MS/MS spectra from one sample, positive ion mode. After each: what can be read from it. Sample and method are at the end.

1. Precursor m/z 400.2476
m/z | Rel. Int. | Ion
81.070 | 13.2 | C6H9+
84.044 | 12.9 | C4H6NO+
93.070 | 8.4 | C7H9+
95.085 | 9.2 | C7H11+
105.070 | 22.3 | C8H9+
107.085 | 18.2 | C8H11+
119.085 | 8.6 | C9H11+
131.085 | 8.5 | C10H11+
145.101 | 28.1 | C11H13+
159.117 | 12.3 | C12H15+
178.086 | 12.3 | C10H12NO2+
182.081 | 8.7 | C9H12NO3+
188.055 | 11.9 | 
196.097 | 32.5 | C10H14NO3+
201.163 | 100.0 | C15H21+
202.167 | 10.2 | 
382.236 | 14.0 | C24H32NO3+ (H2O lost)
400.247 | 38.6 | precursor
Interpretation: Formula C24H33NO4, ion [M+H]+. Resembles Altersetin (CC=CC=CC1C=CC2CC(C)CCC2C1(C)C(O)=C1C(=O)C(C(C)O)N=C1O) but not peak for peak; possibly an isomer. Alternative with the same formula: CC=CC=CC1C=CC2CC(C)CCC2C1(C)C(=O)c1c(O)[nH]c(C(C)O)c1O. Observed at 430 s.

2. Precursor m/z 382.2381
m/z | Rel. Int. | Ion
81.070 | 11.8 | C6H9+
98.023 | 10.2 | C4H4NO2+
199.148 | 8.8 | C15H19+
211.148 | 5.8 | C16H19+
239.179 | 16.4 | C18H23+
240.187 | 5.7 | C18H24+•
258.148 | 6.3 | C16H20NO2+
270.148 | 10.4 | C17H20NO2+
279.174 | 6.3 | C20H23O+
281.189 | 8.0 | C20H25O+
288.159 | 6.3 | C17H22NO3+ (C7H10 lost)
296.164 | 11.1 | C19H22NO2+ (C5H10O lost)
302.174 | 12.2 | C18H24NO3+ (C6H8 lost)
307.169 | 6.0 | C21H23O2+ (C3H9NO lost)
314.174 | 20.6 | C19H24NO3+ (C5H8 lost)
338.211 | 16.3 | C22H28NO2+ (C2H4O lost)
340.190 | 9.4 | C21H26NO3+ (C3H6 lost)
382.236 | 100.0 | precursor
Interpretation: Composition C24H32NO3+; not identified further. (p = 1.00). Observed at 434 s.
Structure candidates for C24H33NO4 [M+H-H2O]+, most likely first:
  Altersetin, CC=CC=CC1C=CC2CC(C)CCC2C1(C)C(O)=C1C(=O)NC(C(C)O)C1=O: 0.30
  none of these: 0.70

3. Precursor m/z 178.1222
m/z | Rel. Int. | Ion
58.065 | 13.9 | C3H8N+
67.054 | 3.4 | C5H7+
81.070 | 5.7 | C6H9+ (C5H7NO lost)
91.054 | 6.9 | C7H7+ (C4H9NO lost)
93.070 | 3.3 | C7H9+ (C4H7NO lost)
95.049 | 4.5 | C6H7O+ (C5H9N lost)
95.085 | 6.2 | C7H11+ (C4H5NO lost)
105.070 | 4.1 | C8H9+ (C3H7NO lost)
119.049 | 30.8 | C8H7O+ (C3H9N lost)
120.044 | 16.2 | C7H6NO+ (C4H10 lost)
133.065 | 4.8 | C9H9O+ (C2H7N lost)
133.101 | 2.8 | C10H13+ (CH3NO lost)
137.059 | 2.9 | 
138.055 | 5.1 | 
160.075 | 8.3 | 
161.059 | 9.3 | 
161.132 | 3.0 | 
178.122 | 100.0 | precursor
Interpretation: Composition C11H16NO+; not identified further. (p = 0.96). Observed at 434 s.
Structure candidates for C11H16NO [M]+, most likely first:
  (2-formylphenyl)methyl-trimethylazanium, C[N+](C)(C)Cc1ccccc1C=O: 0.25
  trimethyl(phenacyl)azanium, C[N+](C)(C)CC(=O)c1ccccc1: 0.04
  (3-formylphenyl)methyl-trimethylazanium, C[N+](C)(C)Cc1cccc(C=O)c1: 0.03
  none of these: 0.68

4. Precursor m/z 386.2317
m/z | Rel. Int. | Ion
81.070 | 25.5 | C6H9+
95.085 | 34.5 | C7H11+
105.070 | 30.3 | C8H9+
107.085 | 29.2 | C8H11+
109.101 | 19.6 | C8H13+
119.085 | 21.3 | C9H11+
121.101 | 18.3 | 
145.101 | 27.1 | C11H13+
170.117 | 32.9 | C9H16NO2+
173.132 | 24.6 | C13H17+
182.081 | 18.8 | C9H12NO3+
187.148 | 100.0 | C14H19+
196.096 | 35.9 | C10H14NO3+
201.163 | 28.1 | C15H21+
214.107 | 64.5 | C10H16NO4+
368.220 | 19.0 | 
368.258 | 35.0 | 
386.230 | 37.0 | precursor
Interpretation: Ion C23H32NO4+, likely [M+H]+ of C23H31NO4; structure open. (p = 0.93). Observed at 435 s.

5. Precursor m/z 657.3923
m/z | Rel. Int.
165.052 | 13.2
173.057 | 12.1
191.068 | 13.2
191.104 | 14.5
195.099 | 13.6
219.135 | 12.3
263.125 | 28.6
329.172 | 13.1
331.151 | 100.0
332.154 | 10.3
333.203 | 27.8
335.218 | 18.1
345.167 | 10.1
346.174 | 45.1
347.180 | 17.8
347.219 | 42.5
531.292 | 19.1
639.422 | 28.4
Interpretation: Unknown. Observed at 436 s.

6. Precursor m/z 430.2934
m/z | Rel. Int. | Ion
97.065 | 7.2 | C6H9O+
161.132 | 16.7 | C12H17+
163.148 | 6.9 | C12H19+
170.117 | 31.2 | C9H16NO2+ (piece *c1c(O)c(C(C)CC)n(C)c1O)
182.117 | 25.7 | C10H16NO2+
196.096 | 7.5 | C10H14NO3+ (piece *C(=O)c1c(O)c(C(C)CC)n(C)c1O)
213.163 | 6.6 | C16H21+
214.107 | 100.0 | C10H16NO4+
215.110 | 6.8 | 
225.164 | 6.1 | C17H21+
271.205 | 38.0 | 
316.226 | 7.0 | C20H30NO2+
340.226 | 11.2 | C22H30NO2+ (C4H10O2 lost)
358.237 | 11.8 | C22H32NO3+ (piece *C1C=CC2CC(C)CC(C)C2C1C(=O)c1c(O)c(C(C)CC)n(C)c1O)
394.273 | 17.7 | C26H36NO2+ (2 H2O lost)
412.284 | 82.0 | C26H38NO3+ (H2O lost)
413.293 | 18.6 | 
430.293 | 18.2 | precursor
Interpretation: Level 2: C26H39NO4 | [M+H]+ | C1(C)CC(C)C2C(C=CC(C3(C)OC3C)C2C(=O)c2c(O)c(C(C)CC)n(C)c2O)C1. Observed at 436 s.

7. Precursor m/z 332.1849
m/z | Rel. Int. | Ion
81.070 | 11.7 | C6H9+
84.044 | 20.2 | C4H6NO+
102.055 | 21.5 | C4H8NO2+
107.085 | 14.0 | C8H11+
126.018 | 8.3 | C5H4NO3+
133.101 | 13.3 | C10H13+
144.065 | 15.4 | C6H10NO3+
147.117 | 15.9 | C11H15+
152.034 | 59.2 | C7H6NO3+
161.132 | 13.5 | C12H17+
163.148 | 97.5 | C12H19+
170.044 | 18.5 | C7H8NO4+
188.055 | 87.9 | 
189.127 | 14.7 | C13H17O+
288.159 | 8.2 | C17H22NO3+ (C2H4O lost)
304.190 | 53.5 | C18H26NO3+ (CO lost)
314.174 | 18.9 | C19H24NO3+ (H2O lost)
332.185 | 100.0 | precursor
Interpretation: Composition C19H26NO4+; not identified further. (p = 1.00). Observed at 436 s.

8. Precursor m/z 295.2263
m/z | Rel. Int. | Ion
67.054 | 29.9 | C5H7+
69.070 | 23.6 | C5H9+
71.085 | 25.1 | C5H11+
81.070 | 36.1 | C6H9+
83.085 | 18.3 | C6H11+
93.070 | 31.7 | C7H9+
95.049 | 20.3 | C6H7O+
95.085 | 31.6 | C7H11+
99.080 | 23.7 | C6H11O+
107.085 | 25.5 | C8H11+
109.101 | 19.6 | C8H13+
121.101 | 20.8 | 
133.101 | 21.1 | C10H13+
135.117 | 19.1 | C10H15+
147.117 | 19.9 | C11H15+
151.111 | 52.9 | C10H15O+
161.132 | 20.1 | C12H17+
277.216 | 100.0 | C18H29O2+ (H2O lost)
Interpretation: Composition C18H31O3+; not identified further. Likely class: Fatty Acyls. (p = 1.00). Observed at 437 s.

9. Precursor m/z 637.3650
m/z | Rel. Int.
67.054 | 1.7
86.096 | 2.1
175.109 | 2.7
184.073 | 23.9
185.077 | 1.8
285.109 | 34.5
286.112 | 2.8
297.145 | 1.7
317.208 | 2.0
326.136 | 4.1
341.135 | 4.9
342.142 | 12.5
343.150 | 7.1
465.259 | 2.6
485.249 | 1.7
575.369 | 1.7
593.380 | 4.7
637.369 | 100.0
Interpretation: Unassigned. Observed at 438 s.

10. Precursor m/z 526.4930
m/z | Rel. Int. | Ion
127.111 | 5.3 | C8H15O+
184.169 | 100.0 | C11H22NO+
185.173 | 4.7 | 
326.304 | 5.9 | C20H40NO2+
526.493 | 87.8 | precursor
Interpretation: Ion C31H64N3O3+, likely [M+H]+ of C31H63N3O3; structure open. (p = 0.70). Observed at 438 s.
Structure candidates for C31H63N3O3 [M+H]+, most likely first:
  CCCCCCCC(=O)NCCCNCCCCNC(=O)CCCCCCCCCCCCCCCO (in silico): 0.06
  CCCCCCCCCCCCCC(O)CC(=O)NCCCCNCCCNC(=O)CCCCCCC (in silico): 0.04
  none of these: 0.90

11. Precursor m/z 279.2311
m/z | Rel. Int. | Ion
67.054 | 66.9 | C5H7+
69.070 | 14.1 | C5H9+
71.085 | 20.6 | C5H11+
81.070 | 100.0 | C6H9+
83.085 | 12.0 | C6H11+
93.070 | 12.8 | C7H9+
95.085 | 91.8 | C7H11+
99.080 | 19.3 | C6H11O+
107.085 | 14.2 | C8H11+
109.101 | 51.5 | C8H13+
121.101 | 14.9 | 
123.117 | 34.7 | C9H15+
135.117 | 13.0 | C10H15+
137.132 | 18.5 | C10H17+
147.117 | 15.4 | C11H15+
173.132 | 9.6 | 
261.221 | 13.6 | C18H29O+ (H2O lost)
279.231 | 70.9 | precursor
Interpretation: Composition C18H31O2+; not identified further. (p = 1.00). Observed at 439 s.

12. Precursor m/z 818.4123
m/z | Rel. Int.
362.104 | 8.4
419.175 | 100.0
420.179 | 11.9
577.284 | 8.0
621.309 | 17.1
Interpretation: No confident match or formula. Observed at 439 s.

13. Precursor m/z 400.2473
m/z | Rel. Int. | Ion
79.054 | 8.3 | C6H7+
81.070 | 10.5 | C6H9+
84.044 | 13.5 | C4H6NO+
95.085 | 7.7 | C7H11+
105.070 | 20.2 | C8H9+
107.085 | 18.7 | C8H11+
119.085 | 7.0 | C9H11+
145.101 | 28.0 | C11H13+
152.034 | 8.7 | C7H6NO3+
159.117 | 13.3 | C12H15+
178.086 | 15.3 | C10H12NO2+
182.081 | 8.3 | C9H12NO3+
188.055 | 12.0 | 
196.097 | 37.1 | C10H14NO3+
201.163 | 100.0 | C15H21+
332.185 | 7.8 | C19H26NO4+ (C5H8 lost)
382.237 | 21.0 | C24H32NO3+ (H2O lost)
400.247 | 39.0 | precursor
Interpretation: Formula C24H33NO4, ion [M+H]+. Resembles Altersetin (C1CC(C)CC2C=CC(C=CC=CC)C(C)(C(O)=C3C(=O)C(C(C)O)N=C3O)C12) but not peak for peak; possibly an isomer. Ambiguous: CC=CC=CC1C=CC2CC(C)CCC2C1(C)C(=O)c1c(O)[nH]c(C(C)O)c1O fits too. Class: Organoheterocyclic compounds / Pyrrolines. Observed at 440 s.

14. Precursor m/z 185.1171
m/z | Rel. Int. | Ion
57.070 | 15.1 | C4H9+
67.054 | 25.3 | C5H7+
79.054 | 12.4 | C6H7+
81.070 | 99.9 | C6H9+
85.028 | 7.9 | C4H5O2+
93.070 | 19.3 | C7H9+ (C3H8O3 lost)
95.085 | 8.3 | C7H11+ (C3H6O3 lost)
102.055 | 14.3 | 
102.091 | 15.6 | 
121.101 | 100.0 | 
122.104 | 8.0 | 
123.117 | 32.7 | C9H15+ (CH2O3 lost)
125.060 | 21.2 | C7H9O2+ (C3H8O lost)
139.075 | 14.2 | C8H11O2+ (C2H6O lost)
139.111 | 8.2 | C9H15O+ (CH2O2 lost)
149.096 | 22.3 | C10H13O+ (2 H2O lost)
167.106 | 70.0 | C10H15O2+ (H2O lost)
185.117 | 98.0 | precursor
Interpretation: Ion C10H17O3+, likely [M+H]+ of C10H16O3; structure open. (p = 0.93). Observed at 441 s.

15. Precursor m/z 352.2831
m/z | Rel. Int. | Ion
67.054 | 7.9 | C5H7+
81.070 | 12.7 | C6H9+
90.055 | 100.0 | C3H8NO2+
95.085 | 12.9 | C7H11+
109.101 | 6.6 | C8H13+
121.101 | 4.1 | 
123.117 | 4.2 | C9H15+
245.226 | 4.8 | C18H29+
263.237 | 4.7 | C18H31O+ (C3H7NO2 lost)
352.285 | 6.6 | precursor
Interpretation: FA 18:2 amide of alanine, C21H37NO3, [M+H]+ (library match). Observed at 443 s.

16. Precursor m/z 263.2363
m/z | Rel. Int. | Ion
67.054 | 31.1 | C5H7+
81.070 | 52.3 | C6H9+
83.085 | 9.1 | C6H11+
93.070 | 11.7 | C7H9+
95.085 | 57.0 | C7H11+
107.085 | 10.4 | C8H11+
109.101 | 40.8 | C8H13+
121.101 | 13.5 | 
123.117 | 21.3 | C9H15+
133.101 | 11.9 | C10H13+
135.117 | 9.7 | C10H15+
137.132 | 10.6 | C10H17+
147.116 | 10.1 | C11H15+
149.132 | 8.5 | C11H17+
161.132 | 9.9 | C12H17+
163.148 | 8.3 | C12H19+
245.226 | 32.5 | C18H29+ (H2O lost)
263.236 | 100.0 | precursor
Interpretation: Composition C18H31O+; not identified further. Likely class: Fatty Acyls. (p = 1.00). Observed at 446 s.

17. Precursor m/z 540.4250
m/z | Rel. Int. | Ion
62.060 | 4.5 | C2H8NO+
81.070 | 12.2 | C6H9+
84.081 | 5.3 | C5H10N+
102.091 | 27.2 | C5H12NO+
123.117 | 38.7 | C9H15+
283.262 | 43.7 | C18H35O2+
284.266 | 4.5 | 
340.320 | 100.0 | C21H42NO2+
341.323 | 12.8 | 
366.335 | 4.4 | C23H44NO2+
540.425 | 59.6 | precursor
Interpretation: Composition C31H58NO6+; not identified further. Likely class: Fatty Acyls. (p = 0.99). Observed at 446 s.

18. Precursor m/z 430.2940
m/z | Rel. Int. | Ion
69.070 | 7.1 | C5H9+
161.132 | 12.2 | C12H17+
163.148 | 6.8 | C12H19+
170.117 | 30.6 | C9H16NO2+ (piece *c1c(O)c(C(C)CC)n(C)c1O)
182.117 | 27.3 | C10H16NO2+
196.096 | 7.6 | C10H14NO3+ (piece *C(=O)c1c(O)c(C(C)CC)n(C)c1O)
196.133 | 6.2 | C11H18NO2+
214.107 | 100.0 | C10H16NO4+
215.110 | 6.4 | 
271.205 | 7.3 | 
316.226 | 7.1 | C20H30NO2+
340.226 | 11.8 | C22H30NO2+ (C4H10O2 lost)
358.237 | 12.0 | C22H32NO3+ (piece *C1C=CC2CC(C)CC(C)C2C1C(=O)c1c(O)c(C(C)CC)n(C)c1O)
388.284 | 5.8 | C24H38NO3+ (C2H2O lost)
394.273 | 17.3 | C26H36NO2+ (2 H2O lost)
412.284 | 80.8 | C26H38NO3+ (H2O lost)
413.287 | 15.7 | 
430.293 | 12.8 | precursor
Interpretation: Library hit: CC1(C2C=CC3CC(C)CC(C)C3C2C(=O)c2c(O)c(C(C)CC)n(C)c2O)OC1C; C26H39NO4; [M+H]+. Observed at 447 s.

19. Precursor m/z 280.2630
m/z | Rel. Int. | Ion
57.070 | 19.9 | C4H9+
67.054 | 38.4 | C5H7+
69.070 | 54.8 | C5H9+
81.070 | 76.6 | C6H9+
83.085 | 54.7 | C6H11+
95.085 | 82.9 | C7H11+
97.101 | 42.0 | C7H13+
109.101 | 58.2 | C8H13+
114.091 | 19.6 | C6H12NO+
121.101 | 23.0 | 
123.117 | 32.9 | C9H15+
133.101 | 26.7 | C10H13+
135.117 | 19.8 | C10H15+
147.116 | 22.4 | C11H15+
165.163 | 20.9 | C12H21+
245.226 | 79.8 | C18H29+ (H2O + NH3 lost)
263.236 | 100.0 | C18H31O+ (NH3 lost)
280.263 | 99.5 | precursor
Interpretation: Composition C18H34NO+; not identified further. Likely class: Fatty Acyls. (p = 1.00). Observed at 447 s.

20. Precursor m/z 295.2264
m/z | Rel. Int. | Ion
67.054 | 35.4 | C5H7+
69.070 | 24.8 | C5H9+
71.085 | 24.1 | C5H11+
79.054 | 20.2 | C6H7+
81.070 | 40.5 | C6H9+
83.085 | 21.7 | C6H11+
93.070 | 32.1 | C7H9+
95.049 | 21.5 | C6H7O+
95.085 | 31.3 | C7H11+
99.080 | 26.6 | C6H11O+
107.085 | 26.0 | C8H11+
109.101 | 20.9 | C8H13+
133.101 | 20.4 | C10H13+
135.117 | 19.8 | C10H15+
151.111 | 48.7 | C10H15O+
161.132 | 20.4 | C12H17+
179.143 | 19.9 | C12H19O+
277.216 | 100.0 | C18H29O2+ (H2O lost)
Interpretation: Composition C18H31O3+; not identified further. Likely class: Fatty Acyls. (p = 1.00). Observed at 448 s.

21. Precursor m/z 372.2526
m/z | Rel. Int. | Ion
84.044 | 17.6 | C4H6NO+
95.085 | 10.5 | C7H11+
121.028 | 10.3 | C7H5O2+
136.112 | 8.9 | C9H14N+
149.132 | 11.3 | C11H17+
152.070 | 15.4 | C8H10NO2+
156.065 | 13.3 | C7H10NO3+
161.132 | 12.5 | C12H17+
175.148 | 8.4 | C13H19+
177.164 | 9.4 | C13H21+
178.086 | 36.1 | C10H12NO2+
182.117 | 18.9 | C10H16NO2+
196.097 | 93.7 | C10H14NO3+
200.128 | 26.0 | C10H18NO3+
210.112 | 10.0 | C11H16NO3+
217.195 | 16.9 | C16H25+
229.195 | 25.0 | C17H25+
372.252 | 100.0 | precursor
Interpretation: Ion C23H34NO3+, likely [M+H]+ of C23H33NO3; structure open. (p = 0.86). Observed at 448 s.

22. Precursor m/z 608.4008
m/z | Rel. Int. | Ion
58.065 | 20.0 | C3H8N+
69.070 | 25.9 | C5H9+
81.070 | 18.4 | C6H9+
95.085 | 18.4 | C7H11+
100.112 | 16.1 | C6H14N+
109.101 | 15.8 | C8H13+
114.055 | 47.1 | C5H8NO2+
157.097 | 38.7 | C7H13N2O2+
159.116 | 14.0 | C12H15+
175.108 | 14.0 | C7H15N2O3+
194.117 | 92.0 | C11H16NO2+
213.160 | 15.1 | C11H21N2O2+
271.165 | 15.2 | C13H23N2O4+
335.246 | 20.1 | 
377.319 | 100.0 | C28H41+
453.306 | 74.1 | C23H41N4O5+
481.301 | 71.9 | C24H41N4O6+
608.399 | 45.8 | precursor
Interpretation: Ion C31H54N5O7+, likely [M+H]+ of C31H53N5O7; structure open. Likely class: Peptidomimetics. (p = 0.95). Observed at 448 s.
Structure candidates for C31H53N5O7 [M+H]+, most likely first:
  CCC(C)C1NC(=O)C2CCCN2C(=O)C(C(C)CC)OC(=O)CCNC(=O)C(C)N(C)C(=O)C(C(C)CC)N(C)C1=O: 0.10
  CCC(C)C1N=C(O)C2CCCN2C(=O)C(CC(C)C)OC(=O)CCN=C(O)C(C)N(C)C(=O)C(C(C)CC)N(C)C1=O: 0.06
  none of these: 0.84

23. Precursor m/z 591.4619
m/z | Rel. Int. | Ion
67.054 | 52.0 | C5H7+
69.070 | 45.9 | C5H9+
81.070 | 88.9 | C6H9+
83.085 | 37.0 | C6H11+
93.070 | 46.2 | C7H9+
95.085 | 95.3 | C7H11+
97.101 | 42.1 | C7H13+
107.085 | 41.5 | C8H11+
109.101 | 49.2 | C8H13+
121.101 | 42.4 | 
123.117 | 36.3 | C9H15+
133.101 | 32.6 | C10H13+
135.117 | 34.4 | C10H15+
147.116 | 42.4 | C11H15+
277.216 | 100.0 | C18H29O2+
295.226 | 64.0 | C18H31O3+
555.440 | 32.2 | C36H59O4+ (2 H2O lost)
573.449 | 41.0 | C36H61O5+ (H2O lost)
Interpretation: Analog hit: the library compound | CC(=O)OC(C)(C)C1CCC(C)(C2CCC3(C)C2CCC2C4(C)CCC(O)C(C)(C)C4CCC23C)O1 | [M+H]+ | delta +88.0524 | +C4H8O2. So [M+H]+ of C36H62O6. The scaffold is a hypothesis. Observed at 449 s.

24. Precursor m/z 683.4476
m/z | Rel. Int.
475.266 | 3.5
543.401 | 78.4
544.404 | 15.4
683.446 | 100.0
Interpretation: No confident match or formula. Observed at 450 s.

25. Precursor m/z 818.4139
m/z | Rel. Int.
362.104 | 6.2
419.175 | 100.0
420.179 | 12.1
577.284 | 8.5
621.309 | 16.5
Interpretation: Unknown. Observed at 450 s.

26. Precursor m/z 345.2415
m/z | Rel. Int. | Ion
67.054 | 19.5 | C5H7+
81.070 | 20.0 | C6H9+
95.049 | 100.0 | C6H7O+
95.085 | 27.6 | C7H11+
107.085 | 23.4 | C8H11+
109.101 | 91.6 | C8H13+
121.101 | 30.0 | 
123.044 | 95.8 | C7H7O2+
125.060 | 27.3 | C7H9O2+
135.117 | 36.8 | C10H15+
155.070 | 80.3 | C8H11O3+
189.163 | 50.0 | C14H21+
191.179 | 46.9 | C14H23+
267.210 | 14.4 | C20H27+ (C2H6O3 lost)
295.205 | 51.1 | C21H27O+ (CH6O2 lost)
313.216 | 28.4 | C21H29O2+ (CH4O lost)
327.231 | 39.4 | C22H31O2+ (H2O lost)
345.241 | 69.6 | precursor
Interpretation: Composition C22H33O3+; not identified further. Likely class: Prenol lipids. (p = 1.00). Observed at 451 s.

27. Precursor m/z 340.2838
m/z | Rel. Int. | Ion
55.054 | 3.6 | C4H7+
60.045 | 24.2 | C2H6NO+
62.060 | 8.2 | C2H8NO+
69.070 | 9.5 | C5H9+
81.070 | 7.0 | C6H9+
83.085 | 10.9 | C6H11+
95.085 | 7.3 | C7H11+
97.101 | 8.9 | C7H13+
109.101 | 5.9 | C8H13+
111.117 | 3.6 | C8H15+
142.159 | 7.8 | C9H20N+
245.226 | 3.6 | C18H29+ (C2H9NO3 lost)
263.236 | 6.2 | C18H31O+ (C2H7NO2 lost)
280.263 | 9.3 | C18H34NO+ (C2H4O2 lost)
298.273 | 18.3 | C18H36NO2+ (C2H2O lost)
300.289 | 3.9 | 
322.273 | 4.2 | C20H36NO2+ (H2O lost)
340.284 | 100.0 | precursor
Interpretation: Ion C20H38NO3+, likely [M+H]+ of C20H37NO3; structure open. Likely class: Fatty Acyls. (p = 0.80). Observed at 451 s.

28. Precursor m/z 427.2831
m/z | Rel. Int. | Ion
69.070 | 95.9 | C5H9+
71.049 | 20.0 | C4H7O+
81.070 | 22.8 | C6H9+
83.085 | 22.7 | C6H11+
95.085 | 30.9 | C7H11+
97.065 | 19.7 | C6H9O+
107.085 | 20.0 | C8H11+
109.101 | 20.9 | C8H13+
115.075 | 16.8 | C6H11O2+
121.101 | 15.5 | 
133.101 | 17.5 | C10H13+
161.132 | 16.3 | C12H17+
173.096 | 16.8 | C12H13O+
239.179 | 16.8 | C18H23+
267.174 | 100.0 | C19H23O+
283.169 | 37.1 | C19H23O2+
285.185 | 17.3 | C19H25O2+
409.264 | 28.0 | 
Interpretation: Composition C27H39O4+; not identified further. (p = 1.00). Observed at 452 s.
Structure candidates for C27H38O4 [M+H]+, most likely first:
  CC1CCC2(OC1)OC1CC3C4CC(=O)C5=CC(=O)CCC5(C)C4CCC3(C)C1C2C: 0.18
  none of these: 0.82

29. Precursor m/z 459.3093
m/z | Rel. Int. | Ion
57.070 | 20.1 | C4H9+
69.070 | 100.0 | C5H9+
81.070 | 11.8 | C6H9+
83.085 | 30.8 | C6H11+
95.085 | 4.6 | C7H11+
109.065 | 5.2 | C7H9O+
125.132 | 35.0 | C9H17+
127.075 | 26.8 | C7H11O2+
191.107 | 9.8 | C12H15O2+
245.153 | 9.4 | C16H21O2+
315.231 | 79.0 | C21H31O2+
316.235 | 10.3 | 
333.242 | 5.5 | C21H33O3+
Interpretation: Composition C28H43O5+; not identified further. Likely class: Prenol lipids. (p = 0.98). Observed at 453 s.

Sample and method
Organism or sample type: Alternaria
Instrument: Q Exactive
Preparation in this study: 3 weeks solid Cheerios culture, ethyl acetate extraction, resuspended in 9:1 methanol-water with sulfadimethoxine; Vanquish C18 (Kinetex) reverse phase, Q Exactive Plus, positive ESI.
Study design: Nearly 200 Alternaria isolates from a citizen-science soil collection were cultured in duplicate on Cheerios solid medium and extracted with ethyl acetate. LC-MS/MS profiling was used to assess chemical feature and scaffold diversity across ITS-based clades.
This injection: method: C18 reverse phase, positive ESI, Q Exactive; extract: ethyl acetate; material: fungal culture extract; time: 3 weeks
Study: Chemical and Genetic Fungal Diversity
MassIVE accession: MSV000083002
